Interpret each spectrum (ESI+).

{"title": 1, "prec_mz": 321.2426, "charge": "1+", "masses": [95.0855,107.0856,109.1010,119.0857,121.1012,123.1168,133.1016,135.1161,137.0956,147.1164,149.1327,151.1118,159.1167,163.1483,173.1321,191.1426,205.1591,257.2253,261.2210,285.2205,303.2314,321.2425], "heights": [0.255,0.173,0.268,0.297,0.152,0.108,0.125,0.100,0.117,0.158,0.091,0.101,0.121,0.215,0.161,0.213,0.096,0.121,0.093,0.303,0.679,1.000], "label": ["C7H11+","C8H11+","C8H13+","C9H11+","C9H13+","C9H15+","C10H13+","C10H15+","C9H13O+","C11H15+","C11H17+","C10H15O+","C12H15+","C12H19+","C13H17+","C13H19O+","C14H21O+","","C18H29O+ (C2H4O2 lost)","C20H29O+ (2 H2O lost)","C20H31O2+ (H2O lost)","C20H33O3+ (precursor)"]}
Annotation: The ion is C20H33O3+. Observed at 8.9 min.

{"title": 2, "prec_mz": 455.1706, "charge": "1+", "masses": [105.0701,131.0495,132.0567,133.0647,160.0518,161.0598,165.0549,167.0704,177.0548,178.0619,191.0338,191.0703,192.0781,203.0342,245.0427,245.0815,289.0490,321.0758,349.0704,405.1328,437.1621,455.1712], "heights": [0.127,0.302,0.512,0.224,0.323,0.657,0.091,0.169,0.149,0.067,0.130,0.237,1.000,0.172,0.075,0.213,0.247,0.093,0.887,0.465,0.089,0.187], "label": ["C8H9+","C9H7O+","C9H8O+•","C9H9O+","C10H8O2+•","C10H9O2+","C9H9O3+","C9H11O3+","C10H9O3+","","C10H7O4+","C11H11O3+","C11H12O3+•","C11H7O4+","","C14H13O4+","","C19H13O5+","","C24H21O6+ (CH6O2 lost)","","C25H27O8+ (precursor)"]}
Annotation: Tentative composition C25H27O8+. Observed at 8.8 min.

{"title": 3, "prec_mz": 275.2007, "charge": "1+", "masses": [55.0547,67.0545,79.0545,81.0700,91.0542,93.0701,95.0855,105.0697,107.0492,107.0856,109.1012,117.0699,119.0856,131.0857,133.1012,145.1013,147.1170,149.0961,161.1322,229.1950,257.1900,275.2006], "heights": [0.117,0.130,0.137,0.132,0.199,0.103,0.094,0.327,0.174,0.105,0.112,0.087,0.218,0.085,0.281,0.114,0.210,0.178,0.107,0.085,0.127,1.000], "label": ["C4H7+","C5H7+","C6H7+","C6H9+","C7H7+","C7H9+","C7H11+","C8H9+","C7H7O+","C8H11+","C8H13+","C9H9+","C9H11+","C10H11+","C10H13+","C11H13+","C11H15+","C10H13O+","C12H17+","C17H25+ (CH2O2 lost)","C18H25O+ (H2O lost)","C18H27O2+ (precursor)"]}
Annotation: The ion is C18H27O2+. Observed at 8.3 min.

{"title": 4, "prec_mz": 249.1487, "charge": "1+", "masses": [189.0890,203.1068,205.0857,207.1015,217.1229,218.1300,219.1013,220.1095,234.1245,249.1481], "heights": [0.039,0.201,0.038,0.063,0.034,0.582,0.062,0.062,0.080,1.000], "label": ["","C13H15O2+ (C2H6O lost)","C12H13O3+ (C3H8 lost)","C12H15O3+ (C3H6 lost)","C14H17O2+ (CH4O lost)","C14H18O2+•","C13H15O3+ (C2H6 lost)","C13H16O3+•","C14H18O3+•","C15H21O3+ (precursor)"]}
Annotation: The ion is C15H21O3+. Observed at 8.4 min.

{"title": 5, "prec_mz": 343.1542, "charge": "1+", "masses": [83.0492,107.0491,131.0858,137.0600,147.0440,149.0593,151.0391,151.0751,159.0807,163.0754,164.0829,179.0703,180.0780,187.0762,191.0902,191.1063,205.0497,219.0657,219.1016,240.1789,261.1125,343.1550], "heights": [0.114,0.659,0.059,0.049,0.179,0.066,0.359,0.298,0.086,1.000,0.239,0.107,0.109,0.091,0.056,0.372,0.435,0.261,0.089,0.044,0.257,0.119], "label": ["C5H7O+","C7H7O+","C10H11+","C8H9O2+","C9H7O2+","C9H9O2+","C8H7O3+","C9H11O2+","C11H11O+","C10H11O2+","C10H12O2+•","C10H11O3+","C10H12O3+•","C12H11O2+","","C12H15O2+","C11H9O4+","C12H11O4+","C13H15O3+","","C15H17O4+ (C5H6O lost)","C20H23O5+ (precursor)"]}
Annotation: The ion is C20H23O5+. Observed at 9.4 min.

{"title": 6, "prec_mz": 345.1703, "charge": "1+", "masses": [55.0286,121.1194,203.0334,215.0706,217.0505,229.0859,231.0649,257.0808,271.0966,289.1067,303.1220,326.1027,345.1696], "heights": [0.023,0.027,0.069,0.097,0.175,0.092,0.117,0.069,0.107,0.294,0.303,0.032,1.000], "label": ["","","C11H7O4+","C13H11O3+","","C14H13O3+","C13H11O4+","C15H13O4+ (C5H12O lost)","C16H15O4+ (C4H10O lost)","C16H17O5+ (C4H8 lost)","C17H19O5+ (C3H6 lost)","","C20H25O5+ (precursor)"]}
Annotation: C20H25O5+; most likely C20H24O5 as [M+H]+. No structure assigned. Observed at 8.8 min.

{"title": 7, "prec_mz": 202.0708, "charge": "1+", "masses": [76.0395,99.0441,109.0284,110.0600,126.0549,127.0389,138.0549,156.0655,166.0499,184.0610], "heights": [0.178,0.129,1.000,0.119,0.050,0.143,0.750,0.644,0.162,0.020], "label": ["C2H6NO2+","C5H7O2+","C6H5O2+ (C2H7NO3 lost)","C6H8NO+ (C2H4O4 lost)","C6H8NO2+ (C2H4O3 lost)","C6H7O3+ (C2H5NO2 lost)","C7H8NO2+ (CH2O2 + H2O lost)","C7H10NO3+ (CH2O2 lost)","C8H8NO3+ (2 H2O lost)",""]}
Annotation: The ion is C8H12NO5+. Likely class: Carboxylic acids and derivatives. Observed at 8.2 min.

{"title": 8, "prec_mz": 293.2112, "charge": "1+", "masses": [55.0548,57.0704,67.0546,79.0545,81.0701,85.0649,91.0542,93.0699,95.0490,105.0700,107.0492,107.0856,109.1013,119.0855,121.1012,125.0963,133.1011,137.0961,147.1171,149.0961,275.2004,293.2093], "heights": [0.367,0.188,0.282,0.342,0.368,0.194,0.207,0.282,0.366,0.251,0.493,0.400,0.198,0.325,0.239,0.255,0.194,0.289,0.320,0.791,1.000,0.359], "label": ["C4H7+","C4H9+","C5H7+","C6H7+","C6H9+","C5H9O+","C7H7+","C7H9+","C6H7O+","C8H9+","C7H7O+","C8H11+","C8H13+","C9H11+","C9H13+","C8H13O+","C10H13+","C9H13O+","C11H15+","C10H13O+","C18H27O2+ (H2O lost)","C18H29O3+ (precursor)"]}
Annotation: The ion is C18H29O3+. Observed at 8.3 min.

{"title": 9, "prec_mz": 510.2491, "charge": "1+", "masses": [86.0689,106.0291,107.0852,107.1130,119.0860,121.1007,133.1009,148.0395,189.1638,202.0502,317.8625,338.3716,510.2478], "heights": [0.057,0.095,0.077,0.063,0.095,0.059,0.081,0.400,0.133,1.000,0.063,0.063,1.000], "label": ["","C6H4NO+","C8H11+","","C9H11+","C9H13+","C10H13+","C8H6NO2+","C14H21+","C11H8NO3+","","","C29H36NO7+ (precursor)"]}
Annotation: C29H36NO7+; most likely C29H35NO7 as [M+H]+. No structure assigned. Observed at 9.5 min.
Chance of each structure for C29H35NO7 [M+H]+: Pyripyropene O, CC(=O)OCC1(C)C(OC(C)=O)CCC2(C)C3Cc4c(cc(-c5cccnc5)oc4=O)OC3(C)CCC12 30%; CC(=O)OC1CCC2(C)C(CC(OC(C)=O)C3(C)Oc4cc(-c5cccnc5)oc(=O)c4CC23)C1(C)C (in silico) 5%; other 65%

{"title": 10, "prec_mz": 674.4257, "charge": "1+", "masses": [76.0395,85.0285,95.0854,99.0442,103.0386,107.0852,109.0284,121.1012,127.0390,133.1011,138.0549,143.1066,156.0654,157.1010,159.1169,160.0605,166.0499,184.0600,202.0709,220.0816,419.3307,437.3416], "heights": [0.373,0.034,0.036,0.030,0.077,0.030,0.162,0.029,0.083,0.056,0.670,0.036,0.341,0.027,0.025,0.060,1.000,0.533,0.533,0.873,0.062,0.056], "label": ["C2H6NO2+","","","","C4H7O3+","","C6H5O2+","","C6H7O3+","C10H13+","C7H8NO2+","","C7H10NO3+","","","C6H10NO4+","C8H8NO3+","C8H10NO4+","C8H12NO5+","C8H14NO6+","C30H43O+","C30H45O2+"]}
Annotation: C38H60NO9+; most likely C38H59NO9 as [M+H]+. No structure assigned. Observed at 8.2 min.
Chance of each structure for C38H63NO11 [M+H-2H2O]+: Fasciculic acid C, CC(O)(CC(=O)NCC(=O)O)CC(=O)OC1C(O)CC2(C)C3=C(CCC2C1(C)C)C1(C)CCC(C(CO)CCC(O)C(C)(C)O)C1(C)C(O)C3 13%; other 87%

{"title": 11, "prec_mz": 209.1172, "charge": "1+", "masses": [91.0542,117.0699,121.0648,135.0804,146.0726,147.0440,147.0804,149.0596,149.0962,151.0755,153.0547,162.0677,163.0754,165.0547,166.0625,168.0782,177.0911,178.0989,179.0703,181.0860,194.0938,209.1173], "heights": [0.033,0.026,0.113,0.066,0.043,0.056,0.067,0.040,0.042,0.111,0.071,0.134,0.121,0.088,0.181,0.336,0.141,0.597,0.183,0.811,0.708,1.000], "label": ["C7H7+","","C8H9O+ (C4H8O2 lost)","C9H11O+ (C3H6O2 lost)","","C9H7O2+ (C3H10O lost)","C10H11O+ (C2H6O2 lost)","C9H9O2+ (C3H8O lost)","C10H13O+ (C2H4O2 lost)","C9H11O2+ (C3H6O lost)","C8H9O3+ (C4H8 lost)","C10H10O2+•","C10H11O2+ (C2H6O lost)","C9H9O3+ (C3H8 lost)","C9H10O3+•","C9H12O3+•","C11H13O2+ (CH4O lost)","C11H14O2+•","C10H11O3+ (C2H6 lost)","C10H13O3+ (C2H4 lost)","C11H14O3+•","C12H17O3+ (precursor)"]}
Annotation: The ion is C12H17O3+. Observed at 8.0 min.

{"title": 12, "prec_mz": 373.1647, "charge": "1+", "masses": [187.0386,199.0385,203.0339,217.0497,219.0288,229.0861,231.0652,233.0450,239.0701,243.1018,257.0809,259.0966,271.0965,273.1122,285.1489,299.0913,313.1087,313.1432,317.1017,331.1186,355.1536,373.1647], "heights": [0.011,0.012,0.465,0.319,0.060,0.156,0.015,0.034,0.017,0.089,0.505,0.143,0.389,0.020,0.013,0.021,0.019,0.236,0.053,0.053,0.024,1.000], "label": ["","","C11H7O4+","C12H9O4+","C11H7O5+","C14H13O3+","","C12H9O5+","","C15H15O3+","C15H13O4+","C15H15O4+","C16H15O4+","C16H17O4+","","C17H15O5+ (C4H10O lost)","","C19H21O4+ (C2H4O2 lost)","C17H17O6+ (C4H8 lost)","C18H19O6+ (C3H6 lost)","C21H23O5+ (H2O lost)","C21H25O6+ (precursor)"]}
Annotation: C21H25O6+; most likely C21H24O6 as [M+H]+. No structure assigned. Observed at 9.4 min.

{"title": 13, "prec_mz": 361.1647, "charge": "1+", "masses": [77.0575,168.0778,177.0917,178.0995,179.0697,181.0862,194.0936,209.1174,358.2071], "heights": [0.037,0.091,0.040,0.105,0.055,0.191,0.178,1.000,0.044], "label": ["","","","C11H14O2+•","C10H11O3+","C10H13O3+","C11H14O3+•","C12H17O3+ (*C(C)Cc1cc(OC)c(OC)c(OC)c1)",""]}
Annotation: Level 2: 3-methoxy-4-[1-(3,4,5-trimethoxyphenyl)propan-2-yloxy]benzaldehyde | C20H24O6 | [M+H]+ | COc1cc(C=O)ccc1OC(C)Cc1cc(OC)c(OC)c(OC)c1. Observed at 8.1 min.

{"title": 14, "prec_mz": 205.1223, "charge": "1+", "masses": [84.9598,105.0701,113.9638,117.0699,131.0492,144.0569,145.0649,145.1013,148.0522,158.0736,163.0757,173.0963,176.0831,177.0913,205.1225], "heights": [0.029,0.019,0.038,0.032,0.069,0.017,0.190,0.269,0.020,0.041,0.099,0.667,0.045,0.016,1.000], "label": ["","","","C9H9+ (C4H8O2 lost)","C9H7O+ (C4H10O lost)","","C10H9O+ (C3H8O lost)","C11H13+ (C2H4O2 lost)","","","C10H11O2+ (C3H6 lost)","C12H13O+ (CH4O lost)","","","C13H17O2+ (precursor)"]}
Annotation: The ion is C13H17O2+. Observed at 7.9 min.

{"title": 15, "prec_mz": 455.1701, "charge": "1+", "masses": [50.9136,110.9179,134.9924,205.0497,219.0658,246.9393,321.0751,339.0869,353.1026,363.0869,381.0967,395.1489,407.1443,437.1596], "heights": [0.028,0.028,0.032,0.040,0.048,0.038,0.043,0.257,0.157,0.062,0.207,0.090,0.045,1.000], "label": ["","","","","C12H11O4+","","C19H13O5+","C19H15O6+","C20H17O6+","","C21H17O7+ (C4H10O lost)","C23H23O6+ (C2H4O2 lost)","","C25H25O7+ (H2O lost)"]}
Annotation: The ion is C25H27O8+. Observed at 9.3 min.

{"title": 16, "prec_mz": 710.4470, "charge": "1+", "masses": [76.0396,109.0284,137.8231,138.0550,156.0653,166.0496,184.0603,202.0709,220.0814,301.8564,511.4425,563.7662,570.7863], "heights": [0.295,0.148,0.050,0.318,0.139,0.590,0.397,0.439,1.000,0.057,0.054,0.057,0.063], "label": ["C2H6NO2+","C6H5O2+","","C7H8NO2+","C7H10NO3+","C8H8NO3+","C8H10NO4+","C8H12NO5+ (*C(=O)CC(C)(O)CC(=O)NCC(=O)O)","C8H14NO6+ (*OC(=O)CC(C)(O)CC(=O)NCC(=O)O)","","","",""]}
Annotation: [M+H]+, C38H63NO11, CC(O)(CC(=O)NCC(=O)O)CC(=O)OC1C(O)CC2(C)C3=C(CCC2C1(C)C)C1(C)CCC(C(CO)CCC(O)C(C)(C)O)C1(C)C(O)C3, Fasciculic acid C [level 2]. Observed at 8.3 min.

{"title": 17, "prec_mz": 220.0814, "charge": "1+", "masses": [76.0395,85.0285,99.0441,103.0390,109.0284,110.0601,126.0551,127.0389,138.0549,142.0499,156.0655,160.0605,166.0499,184.0604,202.0709,220.0812], "heights": [0.416,0.072,0.127,0.143,0.586,0.073,0.051,0.184,1.000,0.028,0.737,0.045,0.639,0.106,0.059,0.021], "label": ["C2H6NO2+","C4H5O2+","C5H7O2+","C4H7O3+","C6H5O2+","C6H8NO+","C6H8NO2+ (C2H6O4 lost)","C6H7O3+ (C2H7NO3 lost)","C7H8NO2+ (CH6O4 lost)","","C7H10NO3+ (CH2O2 + H2O lost)","C6H10NO4+ (C2H4O2 lost)","C8H8NO3+ (3 H2O lost)","C8H10NO4+ (2 H2O lost)","C8H12NO5+ (H2O lost)","C8H14NO6+ (precursor)"]}
Annotation: The ion is C8H14NO6+. Possibly an in-source product of scan 16. Observed at 8.2 min.

{"title": 18, "prec_mz": 417.2271, "charge": "1+", "masses": [148.0514,166.0625,181.0858,203.1066,204.1149,207.1011,218.1301,220.1110,235.1326,249.1483,259.0406,385.1650], "heights": [0.035,0.035,1.000,0.028,0.033,0.025,0.166,0.021,0.278,0.662,0.021,0.030], "label": ["","","C10H13O3+","","","","C14H18O2+•","","C14H19O3+","C15H21O3+","",""]}
Annotation: The ion is C24H33O6+. Observed at 8.4 min.

{"title": 19, "prec_mz": 692.4372, "charge": "1+", "masses": [72.9203,76.0395,85.0285,103.0391,109.0284,126.0554,127.0389,138.0549,156.0657,160.0608,166.0499,184.0603,202.0709,220.0815,227.1053,406.8669,453.5385], "heights": [0.040,0.387,0.051,0.085,0.149,0.049,0.081,0.683,0.321,0.070,1.000,0.402,0.551,0.882,0.039,0.044,0.050], "label": ["","C2H6NO2+","C4H5O2+","C4H7O3+","C6H5O2+","C6H8NO2+","C6H7O3+","C7H8NO2+","C7H10NO3+","C6H10NO4+","C8H8NO3+","C8H10NO4+","C8H12NO5+","C8H14NO6+","","",""]}
Annotation: The ion is C38H62NO10+. Likely class: Prenol lipids. Observed at 8.2 min.
Chance of each structure for C38H63NO11 [M+H-H2O]+: Fasciculic acid C, CC(O)(CC(=O)NCC(=O)O)CC(=O)OC1C(O)CC2(C)C3=C(CCC2C1(C)C)C1(C)CCC(C(CO)CCC(O)C(C)(C)O)C1(C)C(O)C3 26%; other 74%

{"title": 20, "prec_mz": 1035.5363, "charge": "1+", "masses": [70.0289,74.0605,87.0553,116.0704,136.0758,143.0814,153.0659,157.0607,167.0456,170.0929,171.0766,189.0878,198.2216,199.0709,202.0823,217.0814,233.0926,250.1190,275.1032,278.1137,299.2692,341.2801], "heights": [0.056,0.095,0.086,0.079,0.525,0.096,0.051,0.074,0.067,0.063,0.110,0.065,1.000,0.084,0.116,0.054,0.079,0.067,0.089,0.072,0.135,0.077], "label": ["C3H4NO+","C3H8NO+","C3H7N2O+","C5H10NO2+","C8H10NO+","C6H11N2O2+","C7H9N2O2+","C6H9N2O3+","C7H7N2O3+","C7H12N3O2+","C7H11N2O3+","","C13H28N+","C8H11N2O4+","C7H12N3O4+","C8H13N2O5+","C12H13N2O3+","C12H16N3O3+","","C13H16N3O4+","C17H35N2O2+","C19H37N2O3+"]}
Annotation: The ion is C47H75N10O16+. Observed at 7.8 min.

{"title": 21, "prec_mz": 313.1075, "charge": "1+", "masses": [103.0542,119.0492,123.0434,131.0492,133.0650,135.0440,135.0810,137.0596,148.0518,149.0596,161.0598,162.0676,163.0752,165.0549,167.0863,176.0470,179.0704,191.0698,195.0804,223.0749,285.1112,313.1078], "heights": [0.555,0.070,0.059,1.000,0.084,0.555,0.204,0.255,0.725,0.127,0.314,0.084,0.830,0.235,0.065,0.457,0.156,0.277,0.171,0.169,0.205,0.487], "label": ["C8H7+","C8H7O+","C7H7O2+","C9H7O+","C9H9O+","C8H7O2+","C9H11O+","C8H9O2+","C9H8O2+•","C9H9O2+","C10H9O2+","","C10H11O2+","C9H9O3+","C13H11+","C10H8O3+•","C10H11O3+","C11H11O3+","C14H11O+","C15H11O2+ (C3H6O3 lost)","C17H17O4+ (CO lost)","C18H17O5+ (precursor)"]}
Annotation: The ion is C18H17O5+. Observed at 9.5 min.

{"title": 22, "prec_mz": 347.1854, "charge": "1+", "masses": [74.8787,201.0557,217.0877,223.0756,241.0862,255.1015,259.0966,273.1121,287.1276,291.1230,305.1386,319.1552,347.1855], "heights": [0.012,0.011,0.011,0.049,0.190,0.048,0.245,0.157,0.028,0.265,0.382,0.015,1.000], "label": ["","","","","","","C15H15O4+ (C5H12O lost)","C16H17O4+ (C4H10O lost)","C17H19O4+ (*C(O)Cc1cc2cc(C(C)(C)C=C)c(=O)oc2cc1OC)","C16H19O5+ (C4H8 lost)","C17H21O5+ (C3H6 lost)","","C20H27O5+ (precursor)"]}
Annotation: [M+H]+ of Swietenocoumarin I (C20H26O5); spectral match. C=CC(C)(C)c1cc2cc(CC(O)C(C)(C)O)c(OC)cc2oc1=O. Observed at 7.8 min.

{"title": 23, "prec_mz": 261.1124, "charge": "1+", "masses": [176.0471,205.0497,219.0655,261.1122], "heights": [0.045,1.000,0.667,0.865], "label": ["","C11H9O4+ (C4H8 lost)","C12H11O4+ (C3H6 lost)","C15H17O4+ (precursor)"]}
Annotation: The ion is C15H17O4+. Observed at 7.7 min.

{"title": 24, "prec_mz": 295.2271, "charge": "1+", "masses": [55.0547,67.0546,69.0702,79.0543,81.0700,83.0857,93.0698,95.0855,97.1013,107.0854,109.1012,111.0804,121.1011,123.1168,133.1009,135.1168,147.1170,161.1326,217.1960,235.2056,253.2166,295.2266], "heights": [0.192,0.684,0.339,0.297,1.000,0.377,0.445,0.995,0.279,0.364,0.721,0.186,0.870,0.240,0.183,0.867,0.200,0.191,0.297,0.451,0.327,0.685], "label": ["C4H7+","C5H7+","C5H9+","C6H7+","C6H9+","C6H11+","C7H9+","C7H11+","C7H13+","C8H11+","C8H13+","C7H11O+","C9H13+","C9H15+","C10H13+","C10H15+","C11H15+","C12H17+","C16H25+ (C2H6O3 lost)","C16H27O+ (C2H4O2 lost)","C16H29O2+ (C2H2O lost)","C18H31O3+ (precursor)"]}
Annotation: The ion is C18H31O3+. Observed at 9.1 min.

{"title": 25, "prec_mz": 275.1279, "charge": "1+", "masses": [133.1013,191.0703,219.0652,233.0809,275.1277], "heights": [0.024,0.105,1.000,0.734,0.956], "label": ["","C11H11O3+ (C5H8O lost)","C12H11O4+ (C4H8 lost)","C13H13O4+ (C3H6 lost)","C16H19O4+ (precursor)"]}
Annotation: The ion is C16H19O4+. Likely class: Coumarins and derivatives. Observed at 9.2 min.

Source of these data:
Instrument: Q Exactive
Preparation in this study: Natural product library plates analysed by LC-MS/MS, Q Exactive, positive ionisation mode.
Run details: method: Q Exactive, positive mode; material: natural product library plate
Title: NIH NPAC ACONN Natural Products - Q-Exactive - Positive
Repository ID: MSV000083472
